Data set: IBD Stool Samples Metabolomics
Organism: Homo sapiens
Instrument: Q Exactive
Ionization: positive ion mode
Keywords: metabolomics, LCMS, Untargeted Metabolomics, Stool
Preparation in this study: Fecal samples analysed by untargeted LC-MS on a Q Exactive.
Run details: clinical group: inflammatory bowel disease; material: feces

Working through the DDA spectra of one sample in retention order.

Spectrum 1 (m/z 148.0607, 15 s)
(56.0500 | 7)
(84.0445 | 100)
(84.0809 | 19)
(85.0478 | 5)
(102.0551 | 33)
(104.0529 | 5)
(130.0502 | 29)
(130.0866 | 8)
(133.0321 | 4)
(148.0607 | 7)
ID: [M+H]+, C5H9NO4, NC(CCC(=O)O)C(=O)O, glutamic acid [level 2].
Peaks:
- m/z 148.0607 C5H10NO4+ precursor
- m/z 130.0502 C5H8NO3+ (H2O lost)
- m/z 102.0551 C4H8NO2+ (CH2O2 lost)
- m/z 84.0445 C4H6NO+ (CH2O2 + H2O lost)
- m/z 56.0500 C3H6N+ (C2H4O4 lost)

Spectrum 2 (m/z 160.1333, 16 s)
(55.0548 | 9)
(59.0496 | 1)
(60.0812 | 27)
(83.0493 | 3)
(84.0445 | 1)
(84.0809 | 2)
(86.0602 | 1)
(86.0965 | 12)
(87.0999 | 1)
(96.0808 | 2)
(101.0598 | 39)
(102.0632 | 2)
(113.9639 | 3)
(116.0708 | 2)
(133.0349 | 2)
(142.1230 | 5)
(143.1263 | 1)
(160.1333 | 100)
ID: The ion is C8H18NO2+. (p = 1.00).
Peaks:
- m/z 160.1333 C8H18NO2+ precursor
- m/z 142.1230 C8H16NO+ (H2O lost)
- m/z 101.0598 C5H9O2+ (C3H9N lost)
- m/z 96.0808 C6H10N+ (C2H8O2 lost)
- m/z 86.0965 C5H12N+ (C3H6O2 lost)
- m/z 83.0493 C5H7O+ (C3H11NO lost)
- m/z 60.0812 C3H10N+
- m/z 55.0548 C4H7+

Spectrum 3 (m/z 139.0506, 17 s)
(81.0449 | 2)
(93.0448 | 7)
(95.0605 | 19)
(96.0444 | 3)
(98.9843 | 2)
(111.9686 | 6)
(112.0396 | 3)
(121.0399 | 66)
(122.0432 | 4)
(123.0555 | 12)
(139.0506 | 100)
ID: [M+H]+ of C6H6N2O2. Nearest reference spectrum Urocanic acid, O=C(O)C=Cc1c[nH]cn1; the fit is partial, so an isomer is as likely.
Peaks:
- m/z 139.0506 C6H7N2O2+ precursor
- m/z 121.0399 C6H5N2O+ (H2O lost)
- m/z 95.0605 C5H7N2+ (CO2 lost)
- m/z 93.0448 C5H5N2+ (CH2O2 lost)

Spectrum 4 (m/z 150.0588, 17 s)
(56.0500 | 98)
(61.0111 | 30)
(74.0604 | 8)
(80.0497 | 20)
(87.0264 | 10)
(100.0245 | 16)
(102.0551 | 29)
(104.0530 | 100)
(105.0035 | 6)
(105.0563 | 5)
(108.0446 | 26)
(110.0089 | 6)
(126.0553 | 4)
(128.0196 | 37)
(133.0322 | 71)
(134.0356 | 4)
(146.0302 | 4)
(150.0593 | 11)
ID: C5H11NO2S, [M+H]+: Methionine or an isomer (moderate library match). CSCCC(N)C(=O)O.
Peaks:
- m/z 150.0593 C5H12NO2S+ precursor
- m/z 133.0322 C5H9O2S+ (NH3 lost)
- m/z 104.0530 C4H10NS+ (CH2O2 lost)
- m/z 102.0551 C4H8NO2+ (CH4S lost)
- m/z 87.0264 C4H7S+ (CH5NO2 lost)
- m/z 74.0604 C3H8NO+ (C2H4OS lost)
- m/z 61.0111 C2H5S+ (C3H7NO2 lost)
- m/z 56.0500 C3H6N+ (C2H6O2S lost)

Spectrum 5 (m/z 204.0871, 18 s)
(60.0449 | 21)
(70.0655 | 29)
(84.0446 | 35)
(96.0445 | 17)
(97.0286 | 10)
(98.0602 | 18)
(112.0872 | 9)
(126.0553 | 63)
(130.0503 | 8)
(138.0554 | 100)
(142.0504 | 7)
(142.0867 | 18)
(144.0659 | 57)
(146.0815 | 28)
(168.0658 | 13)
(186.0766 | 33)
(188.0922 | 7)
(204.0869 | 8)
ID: The ion is C8H14NO5+. Likely class: Organooxygen compounds. Possibly formed in the source. (p = 1.00).
Peaks:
- m/z 204.0869 C8H14NO5+ precursor
- m/z 186.0766 C8H12NO4+ (H2O lost)
- m/z 168.0658 C8H10NO3+ (2 H2O lost)
- m/z 146.0815 C6H12NO3+ (C2H2O2 lost)
- m/z 144.0659 C6H10NO3+ (C2H4O2 lost)
- m/z 142.0867 C7H12NO2+ (CH2O3 lost)
- m/z 142.0504 C6H8NO3+ (C2H6O2 lost)
- m/z 138.0554 C7H8NO2+ (CH6O3 lost)
- m/z 130.0503 C5H8NO3+ (C3H6O2 lost)
- m/z 126.0553 C6H8NO2+ (C2H6O3 lost)
- m/z 98.0602 C5H8NO+
- m/z 97.0286 C5H5O2+
- m/z 96.0445 C5H6NO+
- m/z 84.0446 C4H6NO+
- m/z 70.0655 C4H8N+
- m/z 60.0449 C2H6NO+

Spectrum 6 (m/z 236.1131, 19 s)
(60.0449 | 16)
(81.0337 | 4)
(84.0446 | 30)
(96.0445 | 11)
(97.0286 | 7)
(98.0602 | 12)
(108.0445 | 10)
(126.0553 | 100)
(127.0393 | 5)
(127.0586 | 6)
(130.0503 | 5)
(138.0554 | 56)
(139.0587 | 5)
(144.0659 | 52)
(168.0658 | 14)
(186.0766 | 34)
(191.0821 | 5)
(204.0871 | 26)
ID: The ion is C9H18NO6+. Likely class: Organooxygen compounds. (p = 1.00).
Peaks:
- m/z 204.0871 C8H14NO5+ (CH4O lost)
- m/z 186.0766 C8H12NO4+ (CH6O2 lost)
- m/z 168.0658 C8H10NO3+ (CH8O3 lost)
- m/z 144.0659 C6H10NO3+ (C3H8O3 lost)
- m/z 138.0554 C7H8NO2+ (C2H10O4 lost)
- m/z 130.0503 C5H8NO3+
- m/z 127.0393 C6H7O3+
- m/z 126.0553 C6H8NO2+
- m/z 108.0445 C6H6NO+
- m/z 98.0602 C5H8NO+
- m/z 97.0286 C5H5O2+
- m/z 96.0445 C5H6NO+
- m/z 84.0446 C4H6NO+
- m/z 81.0337 C5H5O+
- m/z 60.0449 C2H6NO+

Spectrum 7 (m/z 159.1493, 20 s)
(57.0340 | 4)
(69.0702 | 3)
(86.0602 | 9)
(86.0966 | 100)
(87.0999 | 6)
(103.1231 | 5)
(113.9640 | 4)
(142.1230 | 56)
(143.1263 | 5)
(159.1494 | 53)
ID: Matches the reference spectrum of C3:0 Cadaverine. Formula C8H18N2O, ion [M+H]+, structure CCC(=O)NCCCCCN.
Peaks:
- m/z 159.1494 C8H19N2O+ precursor
- m/z 142.1230 C8H16NO+ (NH3 lost)
- m/z 103.1231 C5H15N2+ (piece *NCCCCCN)
- m/z 86.0966 C5H12N+ (piece *CCCCCN)
- m/z 86.0602 C4H8NO+ (piece *CNC(=O)CC)
- m/z 69.0702 C5H9+ (C3H10N2O lost)
- m/z 57.0340 C3H5O+

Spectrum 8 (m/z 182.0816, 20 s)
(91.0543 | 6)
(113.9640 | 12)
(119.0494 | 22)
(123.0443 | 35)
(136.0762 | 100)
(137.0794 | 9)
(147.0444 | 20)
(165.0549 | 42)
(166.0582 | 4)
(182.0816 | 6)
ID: Putatively Tyrosine (C9H11NO3, [M+H]+): OC(=O)C(N)Cc1ccc(O)cc1. (Organic acids and derivatives / Carboxylic acids and derivatives).
Peaks:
- m/z 182.0816 C9H12NO3+ precursor
- m/z 165.0549 C9H9O3+ (NH3 lost)
- m/z 147.0444 C9H7O2+ (H2O + NH3 lost)
- m/z 136.0762 C8H10NO+ (CH2O2 lost)
- m/z 123.0443 C7H7O2+ (C2H5NO lost)
- m/z 119.0494 C8H7O+ (CH5NO2 lost)
- m/z 91.0543 C7H7+ (C2H5NO3 lost)

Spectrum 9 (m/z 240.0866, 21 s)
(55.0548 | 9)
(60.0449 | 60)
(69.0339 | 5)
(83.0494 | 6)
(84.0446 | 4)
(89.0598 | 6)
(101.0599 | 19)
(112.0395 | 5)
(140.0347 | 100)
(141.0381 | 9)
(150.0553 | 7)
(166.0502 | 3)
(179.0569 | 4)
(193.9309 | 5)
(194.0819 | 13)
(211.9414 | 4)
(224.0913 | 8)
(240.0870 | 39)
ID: C11H14NO5+; most likely C11H13NO5 as [M+H]+. No structure assigned. (p = 0.82).
Peaks:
- m/z 240.0870 C11H14NO5+ precursor
- m/z 194.0819 C10H12NO3+ (CH2O2 lost)
- m/z 150.0553 C8H8NO2+ (C3H6O3 lost)
- m/z 140.0347 C6H6NO3+
- m/z 112.0395 C5H6NO2+
- m/z 101.0599 C5H9O2+
- m/z 89.0598 C4H9O2+
- m/z 84.0446 C4H6NO+
- m/z 83.0494 C5H7O+
- m/z 69.0339 C4H5O+
- m/z 60.0449 C2H6NO+
- m/z 55.0548 C4H7+

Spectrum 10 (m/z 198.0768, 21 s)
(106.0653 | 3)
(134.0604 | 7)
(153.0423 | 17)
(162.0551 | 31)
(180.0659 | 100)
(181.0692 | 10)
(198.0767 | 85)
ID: C9H12NO4+; most likely C9H11NO4 as [M+H]+. No structure assigned. Likely class: Benzene and substituted derivatives. (p = 1.00).
Structure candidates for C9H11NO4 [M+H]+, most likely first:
- O=C(O)c1ccc(O)c(NCCO)c1 (in silico), p=20%
- 2-hydroxy-5-(2-hydroxyethylamino)benzoic acid, O=C(O)c1cc(NCCO)ccc1O, p=5%
- not listed, p=75%
Peaks:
- m/z 198.0767 C9H12NO4+ precursor
- m/z 180.0659 C9H10NO3+ (H2O lost)
- m/z 162.0551 C9H8NO2+ (2 H2O lost)
- m/z 153.0423 C7H7NO3+•
- m/z 134.0604 C8H8NO+ (CH2O2 + H2O lost)

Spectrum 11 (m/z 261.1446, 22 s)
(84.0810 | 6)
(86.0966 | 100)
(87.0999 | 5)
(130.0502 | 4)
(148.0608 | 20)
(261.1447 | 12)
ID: Neutral formula C11H20N2O5 ([M+H]+); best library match Leu-Glu, SMILES CC(C)CC(N)C(=O)NC(CCC(=O)O)C(=O)O. Stereochemistry is not determined.
Peaks:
- m/z 261.1447 C11H21N2O5+ precursor
- m/z 148.0608 C5H10NO4+
- m/z 130.0502 C5H8NO3+
- m/z 86.0966 C5H12N+
- m/z 84.0810 C5H10N+

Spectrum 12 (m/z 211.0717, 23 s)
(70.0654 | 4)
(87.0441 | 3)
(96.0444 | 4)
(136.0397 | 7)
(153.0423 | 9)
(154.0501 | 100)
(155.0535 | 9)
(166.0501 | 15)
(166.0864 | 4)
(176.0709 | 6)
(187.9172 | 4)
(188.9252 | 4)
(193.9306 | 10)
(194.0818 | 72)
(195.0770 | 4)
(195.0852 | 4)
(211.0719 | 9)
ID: C9H11N2O4+; most likely C9H10N2O4 as [M+H]+. No structure assigned. (p = 0.93).
Structure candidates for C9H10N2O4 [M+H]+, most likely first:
- 3-[(2-aminoacetyl)amino]-4-hydroxybenzoic acid, NCC(=O)Nc1cc(C(=O)O)ccc1O, p=8%
- 5-[(2-aminoacetyl)amino]-2-hydroxybenzoic acid, NCC(=O)Nc1ccc(O)c(C(=O)O)c1, p=3%
- not listed, p=89%
Peaks:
- m/z 211.0719 C9H11N2O4+ precursor
- m/z 166.0501 C8H8NO3+ (CH3NO lost)
- m/z 154.0501 C7H8NO3+ (C2H3NO lost)
- m/z 136.0397 C7H6NO2+ (C2H5NO2 lost)

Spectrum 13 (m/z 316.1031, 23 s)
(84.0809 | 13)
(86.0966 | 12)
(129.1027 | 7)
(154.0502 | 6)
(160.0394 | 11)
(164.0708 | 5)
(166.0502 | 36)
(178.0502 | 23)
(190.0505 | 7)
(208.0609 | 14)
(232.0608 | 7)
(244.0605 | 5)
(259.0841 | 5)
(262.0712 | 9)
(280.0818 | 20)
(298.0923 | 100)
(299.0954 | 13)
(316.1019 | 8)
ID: C13H18NO8+; most likely C13H17NO8 as [M+H]+. No structure assigned. (p = 0.98).
Peaks:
- m/z 316.1019 C13H18NO8+ precursor
- m/z 298.0923 C13H16NO7+ (H2O lost)
- m/z 280.0818 C13H14NO6+ (2 H2O lost)
- m/z 262.0712 C13H12NO5+ (3 H2O lost)
- m/z 244.0605 C13H10NO4+ (H8O4 lost)
- m/z 232.0608 C12H10NO4+ (CH8O4 lost)
- m/z 208.0609 C10H10NO4+
- m/z 190.0505 C10H8NO3+
- m/z 178.0502 C9H8NO3+
- m/z 166.0502 C8H8NO3+
- m/z 164.0708 C9H10NO2+
- m/z 160.0394 C9H6NO2+
- m/z 154.0502 C7H8NO3+
- m/z 86.0966 C5H12N+
- m/z 84.0809 C5H10N+

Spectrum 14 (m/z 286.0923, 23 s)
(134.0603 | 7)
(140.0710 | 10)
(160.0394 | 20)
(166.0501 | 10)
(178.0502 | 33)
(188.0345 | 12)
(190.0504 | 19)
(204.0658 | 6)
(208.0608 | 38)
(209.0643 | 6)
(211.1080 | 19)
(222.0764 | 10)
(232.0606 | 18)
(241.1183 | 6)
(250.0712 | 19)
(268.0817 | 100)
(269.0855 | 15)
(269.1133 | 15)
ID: C12H16NO7+; most likely C12H15NO7 as [M+H]+. No structure assigned. (p = 0.98).
Peaks:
- m/z 268.0817 C12H14NO6+ (H2O lost)
- m/z 250.0712 C12H12NO5+ (2 H2O lost)
- m/z 232.0606 C12H10NO4+ (3 H2O lost)
- m/z 222.0764 C11H12NO4+ (CH2O2 + H2O lost)
- m/z 208.0608 C10H10NO4+ (C2H6O3 lost)
- m/z 204.0658 C11H10NO3+ (CH6O4 lost)
- m/z 190.0504 C10H8NO3+ (C2H8O4 lost)
- m/z 188.0345 C10H6NO3+ (C2H10O4 lost)
- m/z 178.0502 C9H8NO3+
- m/z 166.0501 C8H8NO3+
- m/z 160.0394 C9H6NO2+
- m/z 140.0710 C7H10NO2+
- m/z 134.0603 C8H8NO+

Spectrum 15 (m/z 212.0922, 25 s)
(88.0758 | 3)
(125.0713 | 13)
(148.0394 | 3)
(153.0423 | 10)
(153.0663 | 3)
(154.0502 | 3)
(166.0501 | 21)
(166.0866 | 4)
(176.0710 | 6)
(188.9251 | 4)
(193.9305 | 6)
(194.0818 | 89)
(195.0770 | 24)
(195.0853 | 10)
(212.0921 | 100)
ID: C10H14NO4+; most likely C10H13NO4 as [M+H]+. No structure assigned. Likely class: Benzene and substituted derivatives. (p = 0.97).
Structure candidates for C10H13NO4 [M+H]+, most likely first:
- CC(O)CNc1cc(C(=O)O)ccc1O, p=17%
- O=C(O)c1ccc(O)c(NCCCO)c1 (in silico), p=12%
- not listed, p=71%
Peaks:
- m/z 212.0921 C10H14NO4+ precursor
- m/z 194.0818 C10H12NO3+ (H2O lost)
- m/z 176.0710 C10H10NO2+ (2 H2O lost)
- m/z 166.0501 C8H8NO3+ (C2H6O lost)
- m/z 153.0423 C7H7NO3+•

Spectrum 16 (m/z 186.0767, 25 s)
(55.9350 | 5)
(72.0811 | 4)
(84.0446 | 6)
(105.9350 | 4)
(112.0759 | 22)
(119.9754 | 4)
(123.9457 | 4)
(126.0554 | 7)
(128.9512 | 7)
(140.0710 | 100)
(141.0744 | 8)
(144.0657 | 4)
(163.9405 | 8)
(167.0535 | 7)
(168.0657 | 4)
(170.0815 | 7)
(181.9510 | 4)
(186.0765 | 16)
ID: The ion is C8H12NO4+. (p = 1.00).
Structure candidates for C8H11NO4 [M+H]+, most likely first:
- 1-(2-oxopropanoyl)pyrrolidine-2-carboxylic acid, CC(=O)C(=O)N1CCCC1C(=O)O, p=23%
- not listed, p=77%
Peaks:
- m/z 186.0765 C8H12NO4+ precursor
- m/z 144.0657 C6H10NO3+ (C2H2O lost)
- m/z 140.0710 C7H10NO2+ (CH2O2 lost)
- m/z 126.0554 C6H8NO2+ (C2H4O2 lost)
- m/z 112.0759 C6H10NO+ (C2H2O3 lost)
- m/z 84.0446 C4H6NO+

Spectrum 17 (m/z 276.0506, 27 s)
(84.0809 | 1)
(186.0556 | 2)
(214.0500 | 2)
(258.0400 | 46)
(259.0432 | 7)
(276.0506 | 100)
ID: C13H10NO6+; most likely C13H9NO6 as [M+H]+. No structure assigned. (p = 0.97).
Peaks:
- m/z 276.0506 C13H10NO6+ precursor
- m/z 258.0400 C13H8NO5+ (H2O lost)
- m/z 214.0500 C12H8NO3+ (CH2O3 lost)

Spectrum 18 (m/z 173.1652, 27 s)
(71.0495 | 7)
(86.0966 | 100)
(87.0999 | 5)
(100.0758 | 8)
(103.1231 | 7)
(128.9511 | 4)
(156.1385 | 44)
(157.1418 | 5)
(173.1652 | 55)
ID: C9H21N2O+; most likely C9H20N2O as [M+H]+. No structure assigned. Likely class: Carboximidic acids and derivatives. (p = 0.99).
Structure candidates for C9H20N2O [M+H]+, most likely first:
- N-(5-aminopentyl)butanamide, CCCC(=O)NCCCCCN (in silico), p=11%
- N-(5-aminopentyl)-2-methylpropanamide, CC(C)C(=O)NCCCCCN, p=5%
- not listed, p=84%
Peaks:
- m/z 173.1652 C9H21N2O+ precursor
- m/z 156.1385 C9H18NO+ (NH3 lost)
- m/z 103.1231 C5H15N2+ (C4H6O lost)
- m/z 100.0758 C5H10NO+ (C4H11N lost)
- m/z 86.0966 C5H12N+ (C4H9NO lost)
- m/z 71.0495 C4H7O+

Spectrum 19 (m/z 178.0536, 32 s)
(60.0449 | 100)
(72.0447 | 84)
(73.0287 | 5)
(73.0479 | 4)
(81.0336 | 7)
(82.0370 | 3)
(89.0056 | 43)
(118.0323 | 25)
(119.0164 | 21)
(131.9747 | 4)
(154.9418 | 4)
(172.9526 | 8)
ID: Best ion formula, uncertain: C6H12NO3S+. (p = 0.77).
Peaks:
- m/z 119.0164 C4H7O2S+ (C2H5NO lost)
- m/z 118.0323 C4H8NOS+ (C2H4O2 lost)
- m/z 89.0056 C3H5OS+ (C3H7NO2 lost)
- m/z 81.0336 C5H5O+ (CH7NO2S lost)
- m/z 73.0287 C3H5O2+
- m/z 72.0447 C3H6NO+
- m/z 60.0449 C2H6NO+

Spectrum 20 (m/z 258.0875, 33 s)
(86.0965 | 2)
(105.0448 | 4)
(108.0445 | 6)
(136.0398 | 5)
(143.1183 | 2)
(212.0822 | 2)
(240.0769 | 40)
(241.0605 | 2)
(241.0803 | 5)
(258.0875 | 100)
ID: C13H12N3O3+; most likely C13H11N3O3 as [M+H]+. No structure assigned. (p = 0.97).
Peaks:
- m/z 258.0875 C13H12N3O3+ precursor
- m/z 240.0769 C13H10N3O2+ (H2O lost)
- m/z 212.0822 C12H10N3O+ (CH2O2 lost)
- m/z 136.0398 C7H6NO2+
- m/z 108.0445 C6H6NO+
- m/z 105.0448 C6H5N2+

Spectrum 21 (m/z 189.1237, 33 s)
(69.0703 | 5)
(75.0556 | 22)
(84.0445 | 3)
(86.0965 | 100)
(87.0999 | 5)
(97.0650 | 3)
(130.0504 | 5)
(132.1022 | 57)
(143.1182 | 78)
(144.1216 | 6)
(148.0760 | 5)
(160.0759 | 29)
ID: C8H17N2O3+; most likely C8H16N2O3 as [M+H]+. No structure assigned. Likely class: Carboxylic acids and derivatives. (p = 0.93).
Structure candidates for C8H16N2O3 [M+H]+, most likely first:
- Gly-Ile, CCC(C)C(NC(=O)CN)C(=O)O, p=15%
- Gly-Leu, CC(C)CC(NC(=O)CN)C(=O)O, p=12%
- not listed, p=73%
Peaks:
- m/z 143.1182 C7H15N2O+ (CH2O2 lost)
- m/z 132.1022 C6H14NO2+ (C2H3NO lost)
- m/z 130.0504 C5H8NO3+ (C3H9N lost)
- m/z 86.0965 C5H12N+
- m/z 75.0556 C2H7N2O+
- m/z 69.0703 C5H9+

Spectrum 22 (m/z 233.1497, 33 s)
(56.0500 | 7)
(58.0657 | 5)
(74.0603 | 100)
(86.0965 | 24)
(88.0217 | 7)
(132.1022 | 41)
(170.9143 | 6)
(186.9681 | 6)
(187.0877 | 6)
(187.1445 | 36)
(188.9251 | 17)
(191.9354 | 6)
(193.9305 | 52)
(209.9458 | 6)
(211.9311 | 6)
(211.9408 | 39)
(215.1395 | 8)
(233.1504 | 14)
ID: C10H21N2O4+; most likely C10H20N2O4 as [M+H]+. No structure assigned. Likely class: Carboxylic acids and derivatives. (p = 0.95).
Structure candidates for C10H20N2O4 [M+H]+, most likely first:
- Threonylleucine, CC(C)CC(NC(=O)C(N)C(C)O)C(=O)O, p=17%
- Thr-Ile, CCC(C)C(NC(=O)C(N)C(C)O)C(=O)O, p=5%
- not listed, p=78%
Peaks:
- m/z 233.1504 C10H21N2O4+ precursor
- m/z 215.1395 C10H19N2O3+ (H2O lost)
- m/z 187.1445 C9H19N2O2+ (CH2O2 lost)
- m/z 132.1022 C6H14NO2+
- m/z 86.0965 C5H12N+
- m/z 74.0603 C3H8NO+
- m/z 58.0657 C3H8N+
- m/z 56.0500 C3H6N+

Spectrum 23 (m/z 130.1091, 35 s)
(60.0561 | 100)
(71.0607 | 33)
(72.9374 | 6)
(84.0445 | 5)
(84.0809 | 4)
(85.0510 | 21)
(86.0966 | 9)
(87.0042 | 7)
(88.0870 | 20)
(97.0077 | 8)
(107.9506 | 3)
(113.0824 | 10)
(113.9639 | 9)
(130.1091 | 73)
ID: C4H12N5+; most likely C4H11N5 as [M+H]+. No structure assigned. Likely class: Organonitrogen compounds. (p = 0.98).
Peaks:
- m/z 130.1091 C4H12N5+ precursor
- m/z 113.0824 C4H9N4+ (NH3 lost)
- m/z 88.0870 C3H10N3+ (CH2N2 lost)
- m/z 71.0607 C3H7N2+ (CH5N3 lost)

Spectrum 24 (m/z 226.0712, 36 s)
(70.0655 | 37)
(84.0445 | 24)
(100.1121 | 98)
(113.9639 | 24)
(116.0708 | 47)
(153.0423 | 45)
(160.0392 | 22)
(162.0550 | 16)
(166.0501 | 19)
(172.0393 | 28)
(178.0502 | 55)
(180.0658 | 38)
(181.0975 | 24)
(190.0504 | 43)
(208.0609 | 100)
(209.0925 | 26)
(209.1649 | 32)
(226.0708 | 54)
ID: C10H12NO5+; most likely C10H11NO5 as [M+H]+. No structure assigned. (p = 0.93).
Structure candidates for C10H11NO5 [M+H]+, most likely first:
- CC(Nc1cc(C(=O)O)ccc1O)C(=O)O, p=10%
- CC(Nc1c(O)cccc1C(=O)O)C(=O)O, p=7%
- not listed, p=83%
Peaks:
- m/z 226.0708 C10H12NO5+ precursor
- m/z 208.0609 C10H10NO4+ (H2O lost)
- m/z 190.0504 C10H8NO3+ (2 H2O lost)
- m/z 180.0658 C9H10NO3+ (CH2O2 lost)
- m/z 178.0502 C9H8NO3+ (CH4O2 lost)
- m/z 172.0393 C10H6NO2+ (3 H2O lost)
- m/z 166.0501 C8H8NO3+ (C2H4O2 lost)
- m/z 162.0550 C9H8NO2+ (CH2O2 + H2O lost)
- m/z 160.0392 C9H6NO2+ (CH6O3 lost)
- m/z 153.0423 C7H7NO3+•
- m/z 84.0445 C4H6NO+
- m/z 70.0655 C4H8N+

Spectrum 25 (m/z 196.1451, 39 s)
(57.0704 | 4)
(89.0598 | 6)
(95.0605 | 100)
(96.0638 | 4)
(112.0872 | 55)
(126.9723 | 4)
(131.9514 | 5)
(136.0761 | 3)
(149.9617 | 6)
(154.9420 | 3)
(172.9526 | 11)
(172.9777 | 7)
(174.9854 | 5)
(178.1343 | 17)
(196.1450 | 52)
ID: C10H18N3O+; most likely C10H17N3O as [M+H]+. No structure assigned. Likely class: Fatty Acyls. (p = 0.96).
Peaks:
- m/z 196.1450 C10H18N3O+ precursor
- m/z 178.1343 C10H16N3+ (H2O lost)
- m/z 112.0872 C5H10N3+ (C5H8O lost)
- m/z 95.0605 C5H7N2+

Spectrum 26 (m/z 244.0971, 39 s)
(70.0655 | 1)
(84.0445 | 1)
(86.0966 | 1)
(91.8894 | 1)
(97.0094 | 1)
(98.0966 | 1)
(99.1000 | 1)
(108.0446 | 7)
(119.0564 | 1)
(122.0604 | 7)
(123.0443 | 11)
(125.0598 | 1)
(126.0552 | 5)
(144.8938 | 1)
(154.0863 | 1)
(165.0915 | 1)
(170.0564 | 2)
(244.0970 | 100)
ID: C14H14NO3+; most likely C14H13NO3 as [M+H]+. No structure assigned. (p = 0.83).
Peaks:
- m/z 244.0970 C14H14NO3+ precursor
- m/z 126.0552 C6H8NO2+
- m/z 125.0598 C7H9O2+
- m/z 123.0443 C7H7O2+
- m/z 122.0604 C7H8NO+
- m/z 108.0446 C6H6NO+
- m/z 84.0445 C4H6NO+
- m/z 70.0655 C4H8N+

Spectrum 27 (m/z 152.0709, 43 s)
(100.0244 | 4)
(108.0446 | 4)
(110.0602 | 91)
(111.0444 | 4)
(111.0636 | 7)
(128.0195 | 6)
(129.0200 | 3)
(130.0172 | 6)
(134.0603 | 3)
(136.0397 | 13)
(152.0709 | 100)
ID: C8H9NO2, [M+H]+: Acetaminophen or an isomer (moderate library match). CC(=O)Nc1ccc(O)cc1 Could also be 3-Acetamidophenol (CC(=O)Nc1cccc(O)c1).
Peaks:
- m/z 152.0709 C8H10NO2+ precursor
- m/z 134.0603 C8H8NO+ (H2O lost)
- m/z 111.0444 C6H7O2+ (C2H3N lost)
- m/z 110.0602 C6H8NO+ (C2H2O lost)

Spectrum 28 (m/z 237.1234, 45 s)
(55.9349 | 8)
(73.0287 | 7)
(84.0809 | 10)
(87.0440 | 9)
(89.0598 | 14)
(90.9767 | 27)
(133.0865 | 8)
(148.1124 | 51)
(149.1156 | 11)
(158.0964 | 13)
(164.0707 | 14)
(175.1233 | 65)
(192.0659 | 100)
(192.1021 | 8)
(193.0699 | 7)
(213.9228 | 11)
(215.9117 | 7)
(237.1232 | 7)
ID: The ion is C12H17N2O3+. (p = 0.98).
Structure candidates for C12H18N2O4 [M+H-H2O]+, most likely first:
- pyrraline, NC(CCCCn1c(C=O)ccc1CO)C(=O)O, p=15%
- not listed, p=85%
Peaks:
- m/z 237.1232 C12H17N2O3+ precursor
- m/z 192.1021 C11H14NO2+ (CH3NO lost)
- m/z 192.0659 C10H10NO3+ (C2H7N lost)
- m/z 175.1233 C11H15N2+ (CH2O3 lost)
- m/z 164.0707 C9H10NO2+ (C3H7NO lost)
- m/z 158.0964 C11H12N+ (CH5NO3 lost)
- m/z 148.1124 C10H14N+ (C2H3NO3 lost)
- m/z 87.0440 C4H7O2+
- m/z 84.0809 C5H10N+
- m/z 73.0287 C3H5O2+

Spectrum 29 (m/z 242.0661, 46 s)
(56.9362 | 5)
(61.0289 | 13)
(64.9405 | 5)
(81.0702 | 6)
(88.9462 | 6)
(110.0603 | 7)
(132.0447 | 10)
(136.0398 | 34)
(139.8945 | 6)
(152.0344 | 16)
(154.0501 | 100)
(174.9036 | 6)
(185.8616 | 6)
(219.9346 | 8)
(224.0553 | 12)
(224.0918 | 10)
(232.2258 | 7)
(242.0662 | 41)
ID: C10H12NO6+; most likely C10H11NO6 as [M+H]+. No structure assigned. Likely class: Benzene and substituted derivatives. (p = 0.95).
Peaks:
- m/z 242.0662 C10H12NO6+ precursor
- m/z 224.0553 C10H10NO5+ (H2O lost)
- m/z 154.0501 C7H8NO3+ (C3H4O3 lost)
- m/z 152.0344 C7H6NO3+ (C3H6O3 lost)
- m/z 136.0398 C7H6NO2+
- m/z 132.0447 C8H6NO+
- m/z 110.0603 C6H8NO+
- m/z 81.0702 C6H9+
- m/z 61.0289 C2H5O2+
